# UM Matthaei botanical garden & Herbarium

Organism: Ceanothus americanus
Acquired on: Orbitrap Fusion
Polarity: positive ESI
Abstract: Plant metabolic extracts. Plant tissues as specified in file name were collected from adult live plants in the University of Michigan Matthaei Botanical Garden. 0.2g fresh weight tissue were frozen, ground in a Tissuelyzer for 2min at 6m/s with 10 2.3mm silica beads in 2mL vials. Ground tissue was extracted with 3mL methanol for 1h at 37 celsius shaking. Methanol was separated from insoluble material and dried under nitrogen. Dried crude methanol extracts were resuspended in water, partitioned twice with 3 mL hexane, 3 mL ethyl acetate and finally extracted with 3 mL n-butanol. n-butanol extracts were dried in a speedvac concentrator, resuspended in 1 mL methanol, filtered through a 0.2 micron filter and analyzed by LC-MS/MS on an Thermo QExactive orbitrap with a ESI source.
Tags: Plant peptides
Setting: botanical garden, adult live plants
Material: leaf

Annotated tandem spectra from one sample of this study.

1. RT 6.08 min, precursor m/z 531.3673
81.070 14 C6H9+
95.086 20 C7H11+
107.086 13 C8H11+
109.101 15 C8H13+
119.086 13 C9H11+
121.101 25 C9H13+
135.117 20 C10H15+
149.132 11 C11H17+
161.132 11
315.230 12
355.262 24 C24H35O2+
357.242 12 C23H33O3+
373.273 48 C24H37O3+
391.284 69 C24H39O4+
419.278 12 C25H39O5+
453.335 57 C30H45O3+ (C2H6O3 lost)
471.346 100 C30H47O4+ (C2H4O2 lost)
513.361 12
Interpretation: Ion formula C32H51O6+; adduct and structure open.

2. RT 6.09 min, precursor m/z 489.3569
95.086 7 C7H11+
107.086 8 C8H11+
109.101 9 C8H13+
121.101 7 C9H13+
133.101 9 C10H13+
135.117 10 C10H15+
137.096 29 C9H13O+
147.116 6 C11H15+
159.117 6 C12H15+
163.148 7 C12H19+
357.242 22 C23H33O3+
373.273 8 C24H37O3+
383.294 7 C26H39O2+
401.304 6 C26H41O3+ (C4H8O2 lost)
441.337 6 C29H45O3+ (CH4O2 lost)
453.334 23
471.346 100 C30H47O4+ (H2O lost)
489.356 61 precursor
Interpretation: Ion formula C30H49O5+; adduct and structure open.

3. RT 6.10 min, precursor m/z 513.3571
95.086 5 C7H11+
107.086 3
109.101 3
119.085 3
121.101 8 C9H13+
135.116 3
149.132 3
365.120 7
383.257 6 C25H35O3+
401.267 7 C25H37O4+
419.278 27 C25H39O5+ (C7H10 lost)
441.245 15
443.264 7
453.335 49 C30H45O3+ (C2H4O2 lost)
471.346 100 C30H47O4+ (C2H2O lost)
495.345 12 C32H47O4+ (H2O lost)
Interpretation: Best ion formula, uncertain: C32H49O5+.

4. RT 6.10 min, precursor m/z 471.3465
81.070 25 C6H9+
95.086 6 C7H11+
107.086 4 C8H11+
109.101 7 C8H13+
121.101 7 C9H13+
123.117 5 C9H15+
133.101 5 C10H13+
135.117 8 C10H15+
139.112 4 C9H15O+
149.132 5 C11H17+
159.117 4 C12H15+
163.148 3 C12H19+
191.179 3 C14H23+
355.262 4 C24H35O2+
357.241 5 C23H33O3+
373.273 11 C24H37O3+ (C6H10O lost)
453.335 10 C30H45O3+ (H2O lost)
471.346 100 precursor
Interpretation: Ion formula C30H47O4+; adduct and structure open. Possibly formed in the source.

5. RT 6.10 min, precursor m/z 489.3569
95.085 8 C7H11+
109.101 10 C8H13+
121.101 6 C9H13+
123.080 6 C8H11O+
135.117 6 C10H15+
137.096 35 C9H13O+
149.133 5 C11H17+
163.148 5 C12H19+
191.179 6 C14H23+
357.242 26 C23H33O3+
373.273 7 C24H37O3+
383.293 7 C26H39O2+
391.284 5 C24H39O4+ (C6H10O lost)
411.326 6 C28H43O2+ (C2H6O3 lost)
425.338 5
453.336 14 C30H45O3+ (2 H2O lost)
471.346 100 C30H47O4+ (H2O lost)
489.357 37 precursor
Interpretation: Ion formula C30H49O5+; adduct and structure open.

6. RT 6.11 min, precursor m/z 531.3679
81.070 14 C6H9+
95.086 17 C7H11+
107.086 18 C8H11+
109.101 20 C8H13+
119.085 12 C9H11+
121.101 27 C9H13+
135.117 26 C10H15+
149.133 13 C11H17+
163.148 13 C12H19+
189.163 11 C14H21+
327.266 12
355.262 28 C24H35O2+
357.243 13 C23H33O3+
373.273 59 C24H37O3+
391.284 74 C24H39O4+
453.335 63 C30H45O3+ (C2H6O3 lost)
471.346 100 C30H47O4+ (C2H4O2 lost)
513.356 13 C32H49O5+ (H2O lost)
Interpretation: Ion formula C32H51O6+; adduct and structure open.

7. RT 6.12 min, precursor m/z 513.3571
81.070 4
95.086 7 C7H11+
107.086 6 C8H11+
109.101 4 C8H13+
119.085 5 C9H11+
121.101 13 C9H13+
135.117 6 C10H15+
149.132 3
365.120 23
383.258 9 C25H35O3+
401.268 10 C25H37O4+
419.278 28 C25H39O5+ (C7H10 lost)
435.324 3
441.245 6
453.335 48 C30H45O3+ (C2H4O2 lost)
471.346 100 C30H47O4+ (C2H2O lost)
495.346 10 C32H47O4+ (H2O lost)
513.360 40 precursor
Interpretation: Best ion formula, uncertain: C32H49O5+.

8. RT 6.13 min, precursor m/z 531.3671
81.070 15 C6H9+
95.086 16 C7H11+
107.085 12 C8H11+
109.101 16 C8H13+
119.085 12 C9H11+
121.101 27 C9H13+
133.101 10 C10H13+
135.117 24 C10H15+
149.132 12 C11H17+
163.148 13 C12H19+
189.163 10 C14H21+
355.263 30 C24H35O2+
357.242 14 C23H33O3+
373.273 58 C24H37O3+
391.283 82 C24H39O4+
453.335 63 C30H45O3+ (C2H6O3 lost)
471.346 100 C30H47O4+ (C2H4O2 lost)
513.356 13 C32H49O5+ (H2O lost)
Interpretation: Ion formula C32H51O6+; adduct and structure open.

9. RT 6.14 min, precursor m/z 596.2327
89.060 54 C4H9O2+
133.086 7 C6H13O3+
149.023 100 C8H5O3+
177.111 2
193.049 17 C10H9O4+
237.075 18 C12H13O5+
281.101 27 C14H17O6+
325.127 2
473.143 36
Interpretation: C28H38NO13+; most likely C28H34O13 as [M+NH4]+. No structure assigned.
Ranked candidates for C28H34O13 [M+NH4]+: O=C(OCCOCCO)c1ccccc1C(=O)OCCOCCOC(=O)c1ccccc1C(=O)OCCOCCO, p=0.27 | not listed, p=0.73

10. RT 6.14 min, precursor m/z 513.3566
81.070 4 C6H9+
95.086 8 C7H11+
107.086 5 C8H11+
109.102 4
119.085 6 C9H11+
121.101 12 C9H13+
123.117 4
135.117 5 C10H15+
149.132 4
365.120 26
383.258 9 C25H35O3+
401.268 8 C25H37O4+
419.279 28 C25H39O5+ (C7H10 lost)
435.325 4 C30H43O2+ (C2H6O3 lost)
453.335 47 C30H45O3+ (C2H4O2 lost)
471.346 100 C30H47O4+ (C2H2O lost)
495.347 11 C32H47O4+ (H2O lost)
513.359 46 precursor
Interpretation: Best ion formula, uncertain: C32H49O5+.

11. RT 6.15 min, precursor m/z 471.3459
81.070 14 C6H9+
83.050 12 C5H7O+
95.086 4 C7H11+
107.086 3 C8H11+
109.101 4 C8H13+
119.086 2 C9H11+
121.101 5 C9H13+
123.117 2 C9H15+
135.117 5 C10H15+
139.111 3 C9H15O+
163.147 2
187.148 3 C14H19+
189.163 2
355.263 3 C24H35O2+
357.242 5 C23H33O3+
373.272 8 C24H37O3+ (C6H10O lost)
453.336 7 C30H45O3+ (H2O lost)
471.346 100 precursor
Interpretation: Ion formula C30H47O4+; adduct and structure open.

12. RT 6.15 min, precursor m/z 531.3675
95.086 17 C7H11+
107.086 13 C8H11+
109.101 16 C8H13+
119.085 14 C9H11+
121.101 33 C9H13+
135.117 28 C10H15+
137.132 10 C10H17+
147.117 10 C11H15+
149.132 12 C11H17+
163.148 12 C12H19+
173.132 13 C13H17+
313.251 17
355.263 30 C24H35O2+
373.272 60 C24H37O3+
391.283 79 C24H39O4+
453.335 57 C30H45O3+ (C2H6O3 lost)
471.346 100 C30H47O4+ (C2H4O2 lost)
513.355 14 C32H49O5+ (H2O lost)
Interpretation: Ion formula C32H51O6+; adduct and structure open.

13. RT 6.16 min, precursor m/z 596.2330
51.937 5
79.013 6
89.060 54 C4H9O2+
133.085 13 C6H13O3+
149.023 100 C8H5O3+
193.048 8
237.074 14
281.101 26 C14H17O6+
283.884 7
473.142 26
Interpretation: C28H38NO13+; most likely C28H34O13 as [M+NH4]+. No structure assigned.
Ranked candidates for C28H34O13 [M+NH4]+: O=C(OCCOCCO)c1ccccc1C(=O)OCCOCCOC(=O)c1ccccc1C(=O)OCCOCCO, p=0.27 | not listed, p=0.73

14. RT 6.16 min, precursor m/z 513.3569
81.070 3
95.086 6 C7H11+
107.086 4
109.102 6 C8H13+
119.086 5 C9H11+
121.101 12 C9H13+
133.101 3
135.117 4 C10H15+
351.251 2
365.248 3
383.258 9 C25H35O3+
401.267 7 C25H37O4+
419.278 21 C25H39O5+ (C7H10 lost)
435.324 3
453.335 37 C30H45O3+ (C2H4O2 lost)
471.346 100 C30H47O4+ (C2H2O lost)
495.345 9 C32H47O4+ (H2O lost)
513.361 31 precursor
Interpretation: Best ion formula, uncertain: C32H49O5+.

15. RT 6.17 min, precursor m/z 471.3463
81.070 13 C6H9+
83.050 10 C5H7O+
95.086 4 C7H11+
107.086 3 C8H11+
109.101 4 C8H13+
119.086 2 C9H11+
121.101 4 C9H13+
133.101 3 C10H13+
135.117 5 C10H15+
139.111 3 C9H15O+
149.132 2 C11H17+
163.148 2 C12H19+
187.148 2 C14H19+
331.262 3 C22H35O2+
357.242 2 C23H33O3+
373.273 8 C24H37O3+ (C6H10O lost)
453.336 6 C30H45O3+ (H2O lost)
471.346 100 precursor
Interpretation: Ion formula C30H47O4+; adduct and structure open.

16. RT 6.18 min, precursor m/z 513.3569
81.070 5 C6H9+
95.086 6 C7H11+
107.085 5 C8H11+
109.101 5 C8H13+
119.085 7 C9H11+
121.101 12 C9H13+
133.101 4
135.117 8 C10H15+
259.207 4
351.252 7 C21H35O4+
383.256 8
401.268 10 C25H37O4+
419.279 28 C25H39O5+ (C7H10 lost)
435.326 6 C30H43O2+ (C2H6O3 lost)
453.335 53 C30H45O3+ (C2H4O2 lost)
471.346 100 C30H47O4+ (C2H2O lost)
495.346 12 C32H47O4+ (H2O lost)
513.360 46 precursor
Interpretation: Best ion formula, uncertain: C32H49O5+.

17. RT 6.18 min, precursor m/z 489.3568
83.050 25 C5H7O+
95.086 10 C7H11+
109.101 16 C8H13+
119.086 7 C9H11+
121.101 12 C9H13+
123.117 10 C9H15+
133.101 9 C10H13+
135.117 15 C10H15+
149.133 12 C11H17+
161.132 10 C12H17+
177.164 8 C13H21+
357.242 12 C23H33O3+
373.271 31
391.285 9 C24H39O4+ (C6H10O lost)
417.299 11 C26H41O4+ (C4H8O lost)
453.336 19 C30H45O3+ (2 H2O lost)
471.346 100 C30H47O4+ (H2O lost)
489.356 30 precursor
Interpretation: Ion formula C30H49O5+; adduct and structure open.

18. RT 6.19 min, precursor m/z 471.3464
79.055 8 C6H7+
81.070 91 C6H9+
83.050 16 C5H7O+
95.086 13 C7H11+
107.086 10 C8H11+
109.101 15 C8H13+
119.086 9 C9H11+
121.101 15 C9H13+
133.101 10 C10H13+
135.117 19 C10H15+
147.117 9 C11H15+
149.132 10 C11H17+
189.163 9 C14H21+
331.262 14 C22H35O2+
355.262 16 C24H35O2+
373.273 46 C24H37O3+ (C6H10O lost)
453.335 11 C30H45O3+ (H2O lost)
471.346 100 precursor
Interpretation: Ion formula C30H47O4+; adduct and structure open.

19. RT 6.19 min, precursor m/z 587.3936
73.029 72 C3H5O2+
95.086 32 C7H11+
109.101 60 C8H13+
115.039 24 C5H7O3+
121.101 32 C9H13+
123.117 100 C9H15+
135.117 31 C10H15+
149.133 21 C11H17+
163.148 26 C12H19+
187.148 31 C14H19+
189.164 23 C14H21+
191.179 37 C14H23+
203.179 29 C15H23+
247.169 39 C16H23O2+
315.232 28 C21H31O2+
437.341 78 C30H45O2+
455.351 68 C30H47O3+
587.393 56 precursor
Interpretation: Ion formula C35H55O7+; adduct and structure open.
Ranked candidates for C35H54O7 [M+H]+: 18-Dehydroursolic acid 3-arabinoside, CC1=C2C3=CCC4C5(C)CCC(OC6OCC(O)C(O)C6O)C(C)(C)C5CCC4(C)C3(C)CCC2(C(=O)O)CCC1C, p=0.07 | CC1C2C3=CCC4C5(C)CCC(OC6OCC(O)C(O)C6O)C(C)(C)C5CCC4(C)C3(C)CCC23CCC1(C)OC3=O, p=0.04 | not listed, p=0.89

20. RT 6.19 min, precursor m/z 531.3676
81.070 15 C6H9+
95.086 21 C7H11+
107.086 11 C8H11+
109.101 18 C8H13+
121.101 34 C9H13+
123.117 13 C9H15+
133.101 13 C10H13+
135.117 28 C10H15+
161.132 11 C12H17+
191.179 11
313.252 13 C22H33O+
355.262 23
357.242 11 C23H33O3+
373.272 44
391.283 79 C24H39O4+
453.335 60 C30H45O3+ (C2H6O3 lost)
471.346 100 C30H47O4+ (C2H4O2 lost)
513.358 12 C32H49O5+ (H2O lost)
Interpretation: Ion formula C32H51O6+; adduct and structure open.

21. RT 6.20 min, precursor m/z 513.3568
95.086 6 C7H11+
107.086 5 C8H11+
109.101 6 C8H13+
119.086 4 C9H11+
121.101 12 C9H13+
123.117 3
133.101 3
135.117 6 C10H15+
163.148 3
187.148 3
383.257 9 C25H35O3+
401.268 9 C25H37O4+
419.279 26 C25H39O5+ (C7H10 lost)
435.325 3
453.336 49 C30H45O3+ (C2H4O2 lost)
471.346 100 C30H47O4+ (C2H2O lost)
495.346 10 C32H47O4+ (H2O lost)
513.360 47 precursor
Interpretation: Best ion formula, uncertain: C32H49O5+.

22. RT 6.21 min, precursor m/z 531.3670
81.070 16 C6H9+
95.086 18 C7H11+
107.086 15 C8H11+
109.101 18 C8H13+
119.086 12 C9H11+
121.101 29 C9H13+
135.117 28 C10H15+
149.132 14 C11H17+
163.148 13 C12H19+
189.163 11 C14H21+
313.252 11 C22H33O+
355.262 30 C24H35O2+
357.241 11 C23H33O3+
373.273 55 C24H37O3+
391.283 75 C24H39O4+
419.279 12 C25H39O5+
453.335 60 C30H45O3+ (C2H6O3 lost)
471.346 100 C30H47O4+ (C2H4O2 lost)
Interpretation: Ion formula C32H51O6+; adduct and structure open.

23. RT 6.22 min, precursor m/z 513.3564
95.086 7 C7H11+
107.086 5 C8H11+
109.101 5 C8H13+
119.086 5 C9H11+
121.101 13 C9H13+
123.117 3
133.101 3
135.117 7 C10H15+
149.132 3
355.261 3
383.257 8 C25H35O3+
401.268 10 C25H37O4+
419.278 25 C25H39O5+ (C7H10 lost)
435.326 4 C30H43O2+ (C2H6O3 lost)
453.335 51 C30H45O3+ (C2H4O2 lost)
471.346 100 C30H47O4+ (C2H2O lost)
495.346 9 C32H47O4+ (H2O lost)
513.357 52 precursor
Interpretation: Best ion formula, uncertain: C32H49O5+.

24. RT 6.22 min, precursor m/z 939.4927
73.029 40 C3H5O2+
85.029 44 C4H5O2+
97.029 68 C5H5O2+
115.039 70 C5H7O3+
121.101 35 C9H13+
133.049 33 C5H9O4+
145.049 28 C6H9O4+
211.060 23 C10H11O5+
383.257 26 C25H35O3+
401.268 37 C25H37O4+
419.278 34 C25H39O5+
435.325 32 C30H43O2+
453.335 94 C30H45O3+
471.346 100 C30H47O4+
513.356 29 C32H49O5+
879.471 72 C46H71O16+ (C2H4O2 lost)
897.481 99 C46H73O17+ (C2H2O lost)
939.491 27 precursor
Interpretation: Ion formula C48H75O18+; adduct and structure open.

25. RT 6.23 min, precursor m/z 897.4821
69.034 23 C4H5O+
73.029 58 C3H5O2+
81.070 66 C6H9+
85.029 65 C4H5O2+
97.029 95 C5H5O2+
115.039 100 C5H7O3+
127.039 26 C6H7O3+
133.049 47 C5H9O4+
145.049 37 C6H9O4+
211.060 33 C10H11O5+
229.070 16 C10H13O6+
313.252 15 C22H33O+
355.262 31 C24H35O2+
357.241 32 C23H33O3+
373.273 18 C24H37O3+
453.335 47 C30H45O3+
471.346 64 C30H47O4+
897.481 54 precursor
Interpretation: Ion formula C46H73O17+; adduct and structure open.

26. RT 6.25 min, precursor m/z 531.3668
81.070 15 C6H9+
95.086 16 C7H11+
107.086 14 C8H11+
109.101 18 C8H13+
119.085 12 C9H11+
121.101 28 C9H13+
135.117 27 C10H15+
149.132 15 C11H17+
163.148 14 C12H19+
189.163 13 C14H21+
355.262 34 C24H35O2+
357.242 14 C23H33O3+
373.273 54 C24H37O3+
391.283 93 C24H39O4+
419.279 14 C25H39O5+
453.335 67 C30H45O3+ (C2H6O3 lost)
471.346 100 C30H47O4+ (C2H4O2 lost)
513.355 13
Interpretation: Ion formula C32H51O6+; adduct and structure open.

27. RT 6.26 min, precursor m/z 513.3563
81.070 4
95.086 7 C7H11+
107.086 7 C8H11+
109.101 4 C8H13+
119.085 5 C9H11+
121.101 16 C9H13+
123.117 3
133.101 3
135.117 6 C10H15+
383.258 9 C25H35O3+
401.269 9 C25H37O4+
419.277 23 C25H39O5+ (C7H10 lost)
435.328 3
453.271 3
453.335 55 C30H45O3+ (C2H4O2 lost)
471.346 100 C30H47O4+ (C2H2O lost)
495.347 12 C32H47O4+ (H2O lost)
513.358 49 precursor
Interpretation: Best ion formula, uncertain: C32H49O5+.

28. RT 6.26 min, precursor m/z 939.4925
73.029 31 C3H5O2+
85.029 31 C4H5O2+
97.029 52 C5H5O2+
115.039 56 C5H7O3+
121.101 29 C9H13+
145.049 20 C6H9O4+
211.059 19 C10H11O5+
383.258 25 C25H35O3+
401.268 26 C25H37O4+
419.278 29 C25H39O5+
435.326 26 C30H43O2+
453.336 82 C30H45O3+
471.346 100 C30H47O4+
513.356 24 C32H49O5+
747.406 21
879.473 76 C46H71O16+ (C2H4O2 lost)
897.484 95 C46H73O17+ (C2H2O lost)
939.488 28 precursor
Interpretation: Ion formula C48H75O18+; adduct and structure open.

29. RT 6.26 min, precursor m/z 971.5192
71.050 29 C4H7O+
83.050 18 C5H7O+
85.029 82 C4H5O2+
97.029 24 C5H5O2+
111.044 24 C6H7O2+
115.039 14 C5H7O3+
121.101 14 C9H13+
129.054 62 C6H9O3+
147.065 19 C6H11O4+
313.252 12 C22H33O+
355.262 28 C24H35O2+
373.273 61 C24H37O3+
391.283 100 C24H39O4+
453.336 39 C30H45O3+
471.346 49 C30H47O4+
513.358 11 C32H49O5+
893.487 16 C47H73O16+ (C2H6O3 lost)
911.497 18 C47H75O17+ (C2H4O2 lost)
Interpretation: C49H79O19+; most likely C49H78O19 as [M+H]+. No structure assigned. Likely class: Prenol lipids.
